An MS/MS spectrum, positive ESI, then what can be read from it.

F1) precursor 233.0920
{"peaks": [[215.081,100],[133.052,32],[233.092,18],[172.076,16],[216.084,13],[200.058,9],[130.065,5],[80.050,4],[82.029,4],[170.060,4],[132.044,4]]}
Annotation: Ion C12H13N2O3+, likely [M+H]+ of C12H12N2O3; structure open. Confidence 0.91. It comes off at 5.4 min.
Assigned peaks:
  80.050: C5H6N+ (C7H7NO3 lost)
  82.029: C4H4NO+ (C8H9NO2 lost)
  130.065: C9H8N+ (C3H5NO3 lost)
  132.044: C8H6NO+ (C4H7NO2 lost)
  170.060: C11H8NO+ (CH5NO2 lost)
  172.076: C11H10NO+ (CH3NO2 lost)
  215.081: C12H11N2O2+ (H2O lost)
  233.092: C12H13N2O3+ (precursor)

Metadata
Sample origin: Xenorhabdus eapokensis
Acquired on: impact
Preparation in this study: Culture with XAD-16 resin extracted with n-butanol, dried, taken up in methanol, 1:10 dilution; UltiMate 3000 UPLC with Impact II qTOF, positive ESI, MeCN/0.1% formic acid gradient, MS/MS.
Sample metadata: method: UPLC-ESI-qTOF Impact II, positive mode; material: bacterial culture extract; extract: n-butanol extract of XAD-16 resin
Dataset: Xenorhabdus eapokensis
Keywords: Xenorhabdus, extract screen
Repository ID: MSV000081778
